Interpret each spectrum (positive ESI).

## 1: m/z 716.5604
184.074:100[C5H15NO4P+] 575.505:64[C37H67O4+] 576.507:4 313.274:4 716.558:3[C40H79NO7P+ precursor] 95.086:3
ether phosphatidylcholine; PC O-32:2; C40H78NO7P; [M+H]+.

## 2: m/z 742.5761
184.074:100[C5H15NO4P+] 601.520:42[C39H69O4+] 339.290:4[C21H39O3+]
[M+H]+ of PC O-34:3, C42H80NO7P (rule-based lipid annotation).

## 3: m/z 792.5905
184.074:100[C5H15NO4P+] 651.535:17
[M+H]+ of PC O-38:6, C46H82NO7P (rule-based lipid annotation).

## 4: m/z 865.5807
605.551:100[C39H73O4+] 265.253:4[C18H33O+] 341.305:4 95.085:3 81.070:3 97.101:3
Ion C45H86O13P+, likely [M+H]+ of C45H85O13P; structure open. Likely class: Glycerophospholipids.

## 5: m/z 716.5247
184.074:100[C5H15NO4P+] 575.505:72[C37H67O4+] 313.274:10[C19H37O3+] 95.086:5[C7H11+] 81.070:4[C6H9+] 109.101:3
Ion formula C39H75NO8P+; adduct and structure open. Likely class: Glycerophospholipids.

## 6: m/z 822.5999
184.074:100[C5H15NO4P+] 86.097:6[C5H12N+]
Ion formula C47H85NO8P+; adduct and structure open. Likely class: Glycerophospholipids.

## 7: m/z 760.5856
184.074:100[C5H15NO4P+]
Ion C42H83NO8P+, likely [M+H]+ of C42H82NO8P; structure open. Likely class: Glycerophospholipids.

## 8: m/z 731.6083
184.074:100[C5H15NO4P+]
Ion formula C41H84N2O6P+; adduct and structure open. Likely class: Sphingolipids.

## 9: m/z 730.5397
184.074:100[C5H15NO4P+] 589.520:29[C38H69O4+]
Ion formula C40H77NO8P+; adduct and structure open. Likely class: Glycerophospholipids.

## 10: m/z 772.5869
184.074:100[C5H15NO4P+]
Ion C43H83NO8P+, likely [M+H]+ of C43H82NO8P; structure open. Likely class: Glycerophospholipids.

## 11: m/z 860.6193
184.074:100[C5H15NO4P+] 860.611:5[C50H87NO8P+ precursor] 584.380:3 260.143:3 609.837:3 247.911:3
Level 3: PC 42:7 | C50H86NO8P | [M+H]+.

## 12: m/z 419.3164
149.023:100[C8H5O3+] 71.086:91[C5H11+] 85.101:56[C6H13+] 57.070:42[C4H9+] 107.049:18[C7H7O+] 127.148:5[C9H19+] 277.695:5 207.098:5 131.879:4 298.787:4
Best formula C26H42O4 as [M+H]+; not identified further.

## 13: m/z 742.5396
601.520:100[C39H69O4+] 184.074:77[C5H15NO4P+] 339.290:17[C21H39O3+] 95.086:7[C7H11+] 81.070:5[C6H9+] 109.101:4[C8H13+] 337.276:3 121.101:3
Ion formula C41H77NO8P+; adduct and structure open. Likely class: Glycerophospholipids.

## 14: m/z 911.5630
283.019:100[C6H13NaO9P+] 651.530:22 911.553:10[C47H85NaO13P+ precursor] 629.547:7[C39H74NaO4+] 341.307:6[C21H41O3+] 451.433:5 166.991:5 634.486:5 384.208:5 894.288:5 238.732:5 485.576:5 238.843:5
[M+Na]+ of PI 38:3, C47H85O13P.

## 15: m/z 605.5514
605.551:100[C39H73O4+ precursor] 95.086:23[C7H11+] 109.101:17[C8H13+] 97.101:16[C7H13+] 81.070:14[C6H9+] 83.086:14[C6H11+] 71.086:12[C5H11+] 57.070:12[C4H9+] 85.101:11[C6H13+] 265.253:10[C18H33O+] 69.070:8[C5H9+] 123.117:8[C9H15+] 67.055:6[C5H7+] 111.117:6[C8H15+]
Ion formula C39H73O4+; adduct and structure open. Likely class: Glycerolipids.

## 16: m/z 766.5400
625.520:100[C41H69O4+] 184.074:56[C5H15NO4P+] 341.305:21[C21H41O3+] 81.070:6[C6H9+] 95.086:5[C7H11+] 625.423:4[C35H62O7P+] 93.070:4[C7H9+] 339.293:4 131.086:4 626.521:4 85.101:3
Ion formula C43H77NO8P+; adduct and structure open. Likely class: Glycerophospholipids.

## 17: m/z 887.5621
283.019:100[C6H13NaO9P+] 605.552:17[C39H73O4+] 887.557:9[C45H85NaO13P+ precursor]
Ion C45H85NaO13P+, likely [M+Na]+ of C45H85O13P; structure open. Likely class: Glycerophospholipids.

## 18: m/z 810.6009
184.074:100[C5H15NO4P+]
[M+H]+ of PC 38:4, C46H84NO8P.

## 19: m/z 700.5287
311.258:100[C19H35O3+] 390.277:20[C20H41NO4P+] 81.070:5[C6H9+] 121.101:4[C9H13+] 95.085:3
Ion formula C39H75NO7P+; adduct and structure open. Likely class: Glycerophospholipids.

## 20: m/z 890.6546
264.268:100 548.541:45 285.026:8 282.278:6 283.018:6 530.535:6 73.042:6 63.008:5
No confident match or formula.

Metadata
Organism: Homo sapiens
Instrument: Thermo Q Exactive Orbitrap
Run details: strain: LNCaP AI; material: LNCaP AI cells; method: positive polarity, reversed-phase C18; extract: butanol-methanol (1:1); chromatography: Reversed phase; Acquity CSH C18 (100 x 2.1mm, 1.7um)
Study: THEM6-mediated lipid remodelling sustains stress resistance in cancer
